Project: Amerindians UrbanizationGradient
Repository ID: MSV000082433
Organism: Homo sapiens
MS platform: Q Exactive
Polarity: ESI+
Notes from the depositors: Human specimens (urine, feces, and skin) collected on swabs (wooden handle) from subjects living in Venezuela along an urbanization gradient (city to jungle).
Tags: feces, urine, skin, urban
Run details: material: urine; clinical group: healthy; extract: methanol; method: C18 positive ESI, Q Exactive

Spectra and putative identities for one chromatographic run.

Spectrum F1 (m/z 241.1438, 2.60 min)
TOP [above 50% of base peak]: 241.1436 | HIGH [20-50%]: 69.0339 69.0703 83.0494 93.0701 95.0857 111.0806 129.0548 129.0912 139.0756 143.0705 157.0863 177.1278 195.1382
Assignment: C13H21O4+; most likely C13H20O4 as [M+H]+. No structure assigned.
Peaks: 69.0339 C4H5O+; 69.0703 C5H9+; 83.0494 C5H7O+; 93.0701 C7H9+; 95.0857 C7H11+; 111.0806 C7H11O+; 129.0548 C6H9O3+; 129.0912 C7H13O2+; 139.0756 C8H11O2+; 143.0705 C7H11O3+ (C6H10O lost); 157.0863 C8H13O3+ (C5H8O lost); 177.1278 C12H17O+ (CH2O2 + H2O lost); 195.1382 C12H19O2+ (CH2O2 lost); 241.1436 C13H21O4+ (precursor)

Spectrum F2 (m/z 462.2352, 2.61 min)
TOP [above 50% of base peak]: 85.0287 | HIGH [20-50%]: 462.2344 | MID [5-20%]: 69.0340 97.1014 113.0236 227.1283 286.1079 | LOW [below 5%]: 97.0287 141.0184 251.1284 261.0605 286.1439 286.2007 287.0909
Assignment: Composition C21H36NO10+; not identified further. Likely class: Fatty Acyls.
Peaks: 69.0340 C4H5O+; 85.0287 C4H5O2+; 97.0287 C5H5O2+; 97.1014 C7H13+; 113.0236 C5H5O3+; 227.1283 C12H19O4+; 462.2344 C21H36NO10+ (precursor)

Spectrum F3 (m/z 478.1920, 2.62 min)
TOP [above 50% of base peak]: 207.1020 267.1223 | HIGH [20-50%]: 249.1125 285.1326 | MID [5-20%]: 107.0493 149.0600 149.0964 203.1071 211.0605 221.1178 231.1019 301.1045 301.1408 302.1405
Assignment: C20H32NO12+; most likely C20H28O12 as [M+NH4]+. No structure assigned.
Peaks: 107.0493 C7H7O+; 149.0600 C9H9O2+; 149.0964 C10H13O+; 203.1071 C13H15O2+; 207.1020 C12H15O3+; 211.0605 C10H11O5+; 221.1178 C13H17O3+; 231.1019 C14H15O3+; 249.1125 C14H17O4+; 267.1223 C14H19O5+; 285.1326 C14H21O6+; 302.1405 C17H20NO4+

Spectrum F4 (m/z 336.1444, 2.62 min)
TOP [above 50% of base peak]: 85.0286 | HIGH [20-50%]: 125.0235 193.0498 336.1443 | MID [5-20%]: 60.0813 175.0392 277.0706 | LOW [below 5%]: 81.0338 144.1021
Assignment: Composition C17H22NO6+; not identified further.
Peaks: 60.0813 C3H10N+; 85.0286 C4H5O2+; 125.0235 C6H5O3+; 175.0392 C10H7O3+; 193.0498 C10H9O4+; 277.0706 C14H13O6+ (C3H9N lost); 336.1443 C17H22NO6+ (precursor)

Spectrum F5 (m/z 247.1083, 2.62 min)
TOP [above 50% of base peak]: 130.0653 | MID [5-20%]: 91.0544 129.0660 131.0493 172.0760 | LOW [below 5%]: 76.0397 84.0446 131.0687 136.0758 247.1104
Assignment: C13H15N2O3+; most likely C13H14N2O3 as [M+H]+. No structure assigned.
Peaks: 84.0446 C4H6NO+; 91.0544 C7H7+; 129.0660 C5H9N2O2+; 130.0653 C9H8N+; 131.0493 C9H7O+; 172.0760 C11H10NO+ (C2H5NO2 lost); 247.1104 C13H15N2O3+ (precursor)

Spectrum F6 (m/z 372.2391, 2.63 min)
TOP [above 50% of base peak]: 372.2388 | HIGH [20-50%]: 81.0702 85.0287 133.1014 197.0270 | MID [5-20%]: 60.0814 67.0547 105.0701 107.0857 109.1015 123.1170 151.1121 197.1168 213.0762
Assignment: CAR 12:2;O2, C19H33NO6, [M+H]+; acylcarnitine by its class-specific fragments. Only the carbons, unsaturation and extra oxygens of the chain are known.
Peaks: 60.0814 C3H10N+; 67.0547 C5H7+; 81.0702 C6H9+; 85.0287 C4H5O2+; 105.0701 C8H9+; 107.0857 C8H11+; 109.1015 C8H13+; 123.1170 C9H15+; 133.1014 C10H13+; 151.1121 C10H15O+; 197.1168 C11H17O3+; 213.0762 C10H13O5+; 372.2388 C19H34NO6+ (precursor)

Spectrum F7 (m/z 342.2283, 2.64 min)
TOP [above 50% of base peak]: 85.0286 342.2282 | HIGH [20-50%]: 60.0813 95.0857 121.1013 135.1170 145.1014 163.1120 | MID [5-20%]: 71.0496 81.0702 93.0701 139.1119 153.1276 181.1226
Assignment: Lipid: CAR 11:2;O (C18H31NO5, [M+H]+).
Peaks: 60.0813 C3H10N+; 71.0496 C4H7O+; 81.0702 C6H9+; 85.0286 C4H5O2+; 93.0701 C7H9+; 95.0857 C7H11+; 121.1013 C9H13+; 135.1170 C10H15+; 139.1119 C9H15O+; 145.1014 C11H13+; 153.1276 C10H17O+; 163.1120 C11H15O+; 181.1226 C11H17O2+; 342.2282 C18H32NO5+ (precursor)

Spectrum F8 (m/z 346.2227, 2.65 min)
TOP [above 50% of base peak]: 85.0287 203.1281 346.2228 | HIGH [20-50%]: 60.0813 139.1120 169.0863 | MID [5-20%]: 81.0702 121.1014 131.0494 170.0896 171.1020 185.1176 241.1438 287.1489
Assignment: Fragments are those of a acylcarnitine. Mass fits CAR 10:1;O2, C17H31NO6, as [M+H]+. Only the carbons, unsaturation and extra oxygens of the chain are known.
Peaks: 60.0813 C3H10N+; 81.0702 C6H9+; 85.0287 C4H5O2+; 121.1014 C9H13+; 131.0494 C9H7O+; 139.1120 C9H15O+; 169.0863 C9H13O3+; 171.1020 C9H15O3+; 185.1176 C10H17O3+; 203.1281 C10H19O4+; 241.1438 C13H21O4+; 287.1489 C14H23O6+ (C3H9N lost); 346.2228 C17H32NO6+ (precursor)

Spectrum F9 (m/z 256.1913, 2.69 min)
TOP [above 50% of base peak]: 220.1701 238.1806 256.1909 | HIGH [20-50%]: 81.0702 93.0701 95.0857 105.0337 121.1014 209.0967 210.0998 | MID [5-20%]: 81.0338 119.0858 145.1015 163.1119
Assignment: Composition C14H26NO3+; not identified further.
Peaks: 81.0338 C5H5O+; 81.0702 C6H9+; 93.0701 C7H9+; 95.0857 C7H11+; 105.0337 C7H5O+; 119.0858 C9H11+; 121.1014 C9H13+; 145.1015 C11H13+; 163.1119 C11H15O+ (C3H11NO2 lost); 220.1701 C14H22NO+ (2 H2O lost); 238.1806 C14H24NO2+ (H2O lost); 256.1909 C14H26NO3+ (precursor)

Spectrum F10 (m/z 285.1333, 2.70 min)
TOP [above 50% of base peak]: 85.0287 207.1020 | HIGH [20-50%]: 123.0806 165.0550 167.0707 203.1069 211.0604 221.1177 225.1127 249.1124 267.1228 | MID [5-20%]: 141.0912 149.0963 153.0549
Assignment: C14H21O6+; most likely C14H20O6 as [M+H]+. No structure assigned.
Chance of each structure for C14H20O6 [M+H]+: Cc1c(CCCC(C)O)oc(CCC(=O)O)c1C(=O)O: 21%; other: 79%
Peaks: 85.0287 C4H5O2+; 123.0806 C8H11O+; 141.0912 C8H13O2+; 149.0963 C10H13O+; 153.0549 C8H9O3+; 165.0550 C9H9O3+; 167.0707 C9H11O3+; 203.1069 C13H15O2+ (CH6O4 lost); 207.1020 C12H15O3+ (C2H6O3 lost); 211.0604 C10H11O5+ (C4H10O lost); 221.1177 C13H17O3+ (CH2O2 + H2O lost); 225.1127 C12H17O4+ (C2H4O2 lost); 249.1124 C14H17O4+ (2 H2O lost); 267.1228 C14H19O5+ (H2O lost)

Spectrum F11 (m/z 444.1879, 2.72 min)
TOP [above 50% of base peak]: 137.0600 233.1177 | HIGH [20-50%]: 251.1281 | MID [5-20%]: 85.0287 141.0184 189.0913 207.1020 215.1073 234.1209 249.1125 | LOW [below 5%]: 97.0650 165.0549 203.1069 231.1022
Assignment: C20H30NO10+; most likely C20H26O10 as [M+NH4]+. No structure assigned.
Chance of each structure for C20H26O10 [M+NH4]+: delta-CEHC glucuronide, Cc1cc(OC2OC(C(=O)O)C(O)C(O)C2O)cc2c1OC(C)(CCC(=O)O)CC2: 14%; other: 86%
Peaks: 85.0287 C4H5O2+; 97.0650 C6H9O+; 137.0600 C8H9O2+; 141.0184 C6H5O4+; 165.0549 C9H9O3+; 189.0913 C12H13O2+; 203.1069 C13H15O2+; 207.1020 C12H15O3+; 215.1073 C14H15O2+; 233.1177 C14H17O3+; 249.1125 C14H17O4+; 251.1281 C14H19O4+

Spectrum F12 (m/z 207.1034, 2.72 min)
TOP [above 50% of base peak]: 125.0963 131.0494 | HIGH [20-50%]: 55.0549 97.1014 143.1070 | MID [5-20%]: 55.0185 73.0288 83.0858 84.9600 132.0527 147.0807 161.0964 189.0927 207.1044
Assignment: C9H19O3S+; most likely C9H18O3S as [M+H]+. No structure assigned.
Chance of each structure for C9H18O3S [M+H]+: C[S+]([O-])CCCCCCCC(=O)O (in silico): 12%; other: 88%
Peaks: 55.0185 C3H3O+; 55.0549 C4H7+; 73.0288 C3H5O2+; 83.0858 C6H11+; 97.1014 C7H13+; 125.0963 C8H13O+ (CH6O2S lost); 143.1070 C8H15O2+ (CH4OS lost); 207.1044 C9H19O3S+ (precursor)

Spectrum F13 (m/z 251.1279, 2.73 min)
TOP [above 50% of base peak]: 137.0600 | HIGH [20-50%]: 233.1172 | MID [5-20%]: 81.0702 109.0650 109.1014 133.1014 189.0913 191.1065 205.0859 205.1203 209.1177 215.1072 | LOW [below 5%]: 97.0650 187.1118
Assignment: Composition C14H19O4+; not identified further.
Peaks: 81.0702 C6H9+; 97.0650 C6H9O+; 109.0650 C7H9O+; 109.1014 C8H13+; 133.1014 C10H13+; 137.0600 C8H9O2+; 187.1118 C13H15O+ (CH2O2 + H2O lost); 189.0913 C12H13O2+ (C2H6O2 lost); 191.1065 C12H15O2+ (C2H4O2 lost); 205.0859 C12H13O3+ (C2H6O lost); 209.1177 C12H17O3+ (C2H2O lost); 215.1072 C14H15O2+ (2 H2O lost); 233.1172 C14H17O3+ (H2O lost)

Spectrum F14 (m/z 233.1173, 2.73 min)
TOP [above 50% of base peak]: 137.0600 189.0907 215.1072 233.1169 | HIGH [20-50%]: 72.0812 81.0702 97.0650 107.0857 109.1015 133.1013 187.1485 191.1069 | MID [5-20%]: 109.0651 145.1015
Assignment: Level 4: C14H17O3+. Co-elutes with F11, which gives this ion as a fragment: possibly formed in the source.
Peaks: 81.0702 C6H9+; 97.0650 C6H9O+; 107.0857 C8H11+; 109.0651 C7H9O+; 109.1015 C8H13+; 133.1013 C10H13+; 137.0600 C8H9O2+ (C6H8O lost); 145.1015 C11H13+ (C3H4O3 lost); 189.0907 C12H13O2+ (C2H4O lost); 191.1069 C12H15O2+ (C2H2O lost); 215.1072 C14H15O2+ (H2O lost); 233.1169 C14H17O3+ (precursor)

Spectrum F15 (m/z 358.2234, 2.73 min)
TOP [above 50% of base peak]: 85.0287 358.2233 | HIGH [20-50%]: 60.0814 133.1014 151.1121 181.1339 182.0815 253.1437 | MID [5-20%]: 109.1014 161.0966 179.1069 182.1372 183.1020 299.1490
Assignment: acylcarnitine; CAR 11:2;O2; C18H31NO6; [M+H]+.
Peaks: 60.0814 C3H10N+; 85.0287 C4H5O2+; 109.1014 C8H13+; 133.1014 C10H13+; 151.1121 C10H15O+; 161.0966 C11H13O+; 179.1069 C11H15O2+; 182.0815 C9H12NO3+; 183.1020 C10H15O3+; 253.1437 C14H21O4+; 299.1490 C15H23O6+ (C3H9N lost); 358.2233 C18H32NO6+ (precursor)

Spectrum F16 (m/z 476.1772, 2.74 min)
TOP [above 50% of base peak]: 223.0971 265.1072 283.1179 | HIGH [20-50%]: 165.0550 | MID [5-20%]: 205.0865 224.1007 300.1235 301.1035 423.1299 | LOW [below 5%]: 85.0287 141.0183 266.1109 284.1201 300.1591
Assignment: C20H30NO12+; most likely C20H26O12 as [M+NH4]+. No structure assigned.
Peaks: 85.0287 C4H5O2+; 165.0550 C9H9O3+; 205.0865 C12H13O3+; 223.0971 C12H15O4+; 265.1072 C14H17O5+; 283.1179 C14H19O6+; 300.1235 C17H18NO4+; 423.1299 C20H23O10+ (2 H2O + NH3 lost)

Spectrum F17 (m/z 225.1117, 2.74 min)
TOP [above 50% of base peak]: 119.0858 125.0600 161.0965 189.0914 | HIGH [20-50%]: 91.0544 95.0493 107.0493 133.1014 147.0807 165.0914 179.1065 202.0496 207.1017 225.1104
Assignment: Composition C12H17O4+; not identified further.
Peaks: 91.0544 C7H7+; 95.0493 C6H7O+; 107.0493 C7H7O+; 119.0858 C9H11+; 125.0600 C7H9O2+; 133.1014 C10H13+ (C2H4O4 lost); 147.0807 C10H11O+ (C2H6O3 lost); 161.0965 C11H13O+ (CH2O2 + H2O lost); 165.0914 C10H13O2+ (C2H4O2 lost); 179.1065 C11H15O2+ (CH2O2 lost); 189.0914 C12H13O2+ (2 H2O lost); 207.1017 C12H15O3+ (H2O lost); 225.1104 C12H17O4+ (precursor)

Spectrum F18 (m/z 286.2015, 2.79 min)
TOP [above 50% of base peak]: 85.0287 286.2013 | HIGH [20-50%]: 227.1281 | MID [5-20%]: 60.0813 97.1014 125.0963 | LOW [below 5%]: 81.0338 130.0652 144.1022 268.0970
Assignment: Composition C15H28NO4+; not identified further. Likely class: Fatty Acyls.
Peaks: 60.0813 C3H10N+; 81.0338 C5H5O+; 85.0287 C4H5O2+; 97.1014 C7H13+; 125.0963 C8H13O+; 227.1281 C12H19O4+ (C3H9N lost); 286.2013 C15H28NO4+ (precursor)

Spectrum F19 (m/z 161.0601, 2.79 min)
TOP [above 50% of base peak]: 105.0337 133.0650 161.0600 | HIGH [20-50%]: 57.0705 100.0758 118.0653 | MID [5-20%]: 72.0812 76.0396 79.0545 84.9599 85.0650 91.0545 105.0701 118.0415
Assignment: Composition C10H9O2+; not identified further.
Peaks: 79.0545 C6H7+ (C4H2O2 lost); 91.0545 C7H7+ (C3H2O2 lost); 105.0337 C7H5O+ (C3H4O lost); 105.0701 C8H9+ (C2O2 lost); 133.0650 C9H9O+ (CO lost); 161.0600 C10H9O2+ (precursor)

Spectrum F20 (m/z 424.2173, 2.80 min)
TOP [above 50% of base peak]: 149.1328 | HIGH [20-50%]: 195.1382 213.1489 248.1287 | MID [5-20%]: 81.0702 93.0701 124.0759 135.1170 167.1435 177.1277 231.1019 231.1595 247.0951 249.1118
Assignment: C18H34NO10+; most likely C18H30O10 as [M+NH4]+. No structure assigned.
Peaks: 81.0702 C6H9+; 93.0701 C7H9+; 135.1170 C10H15+; 149.1328 C11H17+; 167.1435 C11H19O+; 177.1277 C12H17O+; 195.1382 C12H19O2+; 213.1489 C12H21O3+; 231.1019 C14H15O3+; 231.1595 C12H23O4+

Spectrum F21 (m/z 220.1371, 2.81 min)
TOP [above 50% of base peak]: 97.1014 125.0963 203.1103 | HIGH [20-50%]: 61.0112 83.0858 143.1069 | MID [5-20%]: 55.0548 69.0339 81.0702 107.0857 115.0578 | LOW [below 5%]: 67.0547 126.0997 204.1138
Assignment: Composition C10H22NO2S+; not identified further.
Peaks: 55.0548 C4H7+; 61.0112 C2H5S+; 67.0547 C5H7+; 69.0339 C4H5O+; 81.0702 C6H9+; 83.0858 C6H11+; 97.1014 C7H13+; 107.0857 C8H11+; 115.0578 C6H11S+; 125.0963 C8H13O+ (C2H9NOS lost); 143.1069 C8H15O2+ (C2H7NS lost); 203.1103 C10H19O2S+ (NH3 lost)

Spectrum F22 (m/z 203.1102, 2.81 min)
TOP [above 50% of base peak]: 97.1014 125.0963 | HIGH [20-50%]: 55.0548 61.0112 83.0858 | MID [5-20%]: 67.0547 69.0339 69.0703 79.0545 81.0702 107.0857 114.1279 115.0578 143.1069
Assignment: Composition C10H19O2S+; not identified further.
Peaks: 55.0548 C4H7+; 61.0112 C2H5S+; 67.0547 C5H7+; 69.0339 C4H5O+; 69.0703 C5H9+; 79.0545 C6H7+; 81.0702 C6H9+; 83.0858 C6H11+; 97.1014 C7H13+; 107.0857 C8H11+ (C2H8O2S lost); 115.0578 C6H11S+ (C4H8O2 lost); 125.0963 C8H13O+ (C2H6OS lost); 143.1069 C8H15O2+ (C2H4S lost)

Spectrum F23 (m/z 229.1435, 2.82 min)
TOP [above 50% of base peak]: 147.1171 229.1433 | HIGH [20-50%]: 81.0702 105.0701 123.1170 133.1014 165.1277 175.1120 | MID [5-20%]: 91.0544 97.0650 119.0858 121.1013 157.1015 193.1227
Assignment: [M+H]+ of C12H20O4. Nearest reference: FA 12:2;O2; the fit is partial. The places of the oxygens and of any double bond are not determined.
Peaks: 81.0702 C6H9+; 91.0544 C7H7+; 97.0650 C6H9O+; 105.0701 C8H9+; 119.0858 C9H11+; 121.1013 C9H13+; 123.1170 C9H15+; 133.1014 C10H13+ (C2H8O4 lost); 147.1171 C11H15+ (CH6O4 lost); 157.1015 C12H13+ (H8O4 lost); 165.1277 C11H17O+ (CH2O2 + H2O lost); 175.1120 C12H15O+ (3 H2O lost); 193.1227 C12H17O2+ (2 H2O lost); 229.1433 C12H21O4+ (precursor)

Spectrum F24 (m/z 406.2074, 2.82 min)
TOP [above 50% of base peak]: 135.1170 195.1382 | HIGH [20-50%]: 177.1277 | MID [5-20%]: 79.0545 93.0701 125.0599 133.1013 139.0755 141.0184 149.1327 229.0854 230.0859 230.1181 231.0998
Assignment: Level 3: related to the [M+NH4]+ ion of 2-[2-[(Z)-pent-2-enyl]-3-[3,4,5-trihydroxy-6-(hydroxymethyl)oxan-2-yl]oxycyclopentyl]acetic acid, CCC=CCC1C(CC(=O)O)CCC1OC1OC(CO)C(O)C(O)C1O, with +O -H2 (+13.9793 Da). Formula C18H28O9, [M+NH4]+. Probably CH2 oxidized to a carbonyl; the site is not known. The link is tentative.
Peaks: 79.0545 C6H7+; 93.0701 C7H9+; 125.0599 C7H9O2+; 133.1013 C10H13+; 135.1170 C10H15+; 139.0755 C8H11O2+; 141.0184 C6H5O4+; 149.1327 C11H17+; 177.1277 C12H17O+; 195.1382 C12H19O2+

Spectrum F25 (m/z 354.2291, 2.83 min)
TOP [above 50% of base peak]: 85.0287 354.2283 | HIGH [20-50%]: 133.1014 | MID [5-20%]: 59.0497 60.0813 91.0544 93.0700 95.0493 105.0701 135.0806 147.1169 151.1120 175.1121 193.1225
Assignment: acylcarnitine; CAR 12:3;O; C19H31NO5; [M+H]+.
Peaks: 59.0497 C3H7O+; 60.0813 C3H10N+; 85.0287 C4H5O2+; 91.0544 C7H7+; 93.0700 C7H9+; 95.0493 C6H7O+; 105.0701 C8H9+; 133.1014 C10H13+; 135.0806 C9H11O+; 147.1169 C11H15+; 151.1120 C10H15O+; 175.1121 C12H15O+; 193.1225 C12H17O2+; 354.2283 C19H32NO5+ (precursor)

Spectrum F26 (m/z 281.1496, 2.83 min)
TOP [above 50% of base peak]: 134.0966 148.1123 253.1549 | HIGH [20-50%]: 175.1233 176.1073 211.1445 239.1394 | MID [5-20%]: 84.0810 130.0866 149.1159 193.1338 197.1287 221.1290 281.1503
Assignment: C14H21N2O4+; most likely C14H20N2O4 as [M+H]+. No structure assigned.
Chance of each structure for C14H20N2O4 [M+H]+: CC(=O)NC(CCCCn1c(C)ccc1C=O)C(=O)O (in silico): 14%; CC(=O)NC1C=CC(CCC(NC(C)=O)C(=O)O)C=C1: 9%; CC(=O)NC(CCCCn1cccc1C(C)=O)C(=O)O (in silico): 4%; other: 73%
Peaks: 84.0810 C5H10N+; 130.0866 C6H12NO2+; 134.0966 C9H12N+; 148.1123 C10H14N+; 175.1233 C11H15N2+; 176.1073 C11H14NO+; 193.1338 C11H17N2O+ (C3H4O3 lost); 197.1287 C10H17N2O2+ (C4H4O2 lost); 211.1445 C11H19N2O2+ (C3H2O2 lost); 221.1290 C12H17N2O2+ (C2H4O2 lost); 239.1394 C12H19N2O3+ (C2H2O lost); 253.1549 C13H21N2O3+ (CO lost); 281.1503 C14H21N2O4+ (precursor)

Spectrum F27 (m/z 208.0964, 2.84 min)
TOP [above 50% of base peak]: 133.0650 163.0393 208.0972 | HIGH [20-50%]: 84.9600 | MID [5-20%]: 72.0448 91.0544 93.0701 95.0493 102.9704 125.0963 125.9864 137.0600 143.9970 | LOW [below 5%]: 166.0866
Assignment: Composition C11H14NO3+; not identified further.
Peaks: 72.0448 C3H6NO+; 91.0544 C7H7+; 93.0701 C7H9+; 95.0493 C6H7O+; 125.0963 C8H13O+ (C3HNO2 lost); 133.0650 C9H9O+ (C2H5NO2 lost); 137.0600 C8H9O2+ (C3H5NO lost); 163.0393 C9H7O3+ (C2H7N lost); 166.0866 C9H12NO2+ (C2H2O lost); 208.0972 C11H14NO3+ (precursor)

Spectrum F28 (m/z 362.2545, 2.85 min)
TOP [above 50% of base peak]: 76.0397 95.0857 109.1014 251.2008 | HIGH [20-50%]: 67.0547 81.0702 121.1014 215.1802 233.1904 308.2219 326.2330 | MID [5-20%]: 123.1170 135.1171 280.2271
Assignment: C18H36NO6+; most likely C18H35NO6 as [M+H]+. No structure assigned.
Chance of each structure for C18H35NO6 [M+H]+: O=C(O)CNC(=O)CCCCCCCC(O)C(O)CCCCCCO (in silico): 16%; other: 84%
Peaks: 67.0547 C5H7+; 76.0397 C2H6NO2+; 81.0702 C6H9+; 95.0857 C7H11+; 109.1014 C8H13+; 121.1014 C9H13+; 123.1170 C9H15+; 135.1171 C10H15+; 215.1802 C16H23+; 233.1904 C16H25O+; 251.2008 C16H27O2+; 280.2271 C17H30NO2+ (CH6O4 lost); 308.2219 C18H30NO3+ (3 H2O lost); 326.2330 C18H32NO4+ (2 H2O lost)

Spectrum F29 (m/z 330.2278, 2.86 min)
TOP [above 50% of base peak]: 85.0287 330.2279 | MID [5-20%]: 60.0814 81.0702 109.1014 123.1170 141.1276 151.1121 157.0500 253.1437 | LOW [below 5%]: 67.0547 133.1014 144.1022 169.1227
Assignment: Lipid: CAR 10:1;O (C17H31NO5, [M+H]+).
Peaks: 60.0814 C3H10N+; 67.0547 C5H7+; 81.0702 C6H9+; 85.0287 C4H5O2+; 109.1014 C8H13+; 123.1170 C9H15+; 141.1276 C9H17O+; 151.1121 C10H15O+; 157.0500 C7H9O4+; 169.1227 C10H17O2+; 253.1437 C14H21O4+ (C3H11NO lost); 330.2279 C17H32NO5+ (precursor)

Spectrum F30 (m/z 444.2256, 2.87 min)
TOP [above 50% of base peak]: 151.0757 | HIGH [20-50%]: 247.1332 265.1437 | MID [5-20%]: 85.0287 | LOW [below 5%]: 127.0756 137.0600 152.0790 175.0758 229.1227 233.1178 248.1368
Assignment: C21H34NO9+; most likely C21H30O9 as [M+NH4]+. No structure assigned.
Chance of each structure for C21H30O9 [M+NH4]+: gamma-CEHC Glc, Cc1c(OC2OC(CO)C(O)C(O)C2O)cc2c(c1C)OC(C)(CCC(=O)O)CC2: 37%; other: 63%
Peaks: 85.0287 C4H5O2+; 137.0600 C8H9O2+; 151.0757 C9H11O2+; 233.1178 C14H17O3+; 247.1332 C15H19O3+; 265.1437 C15H21O4+
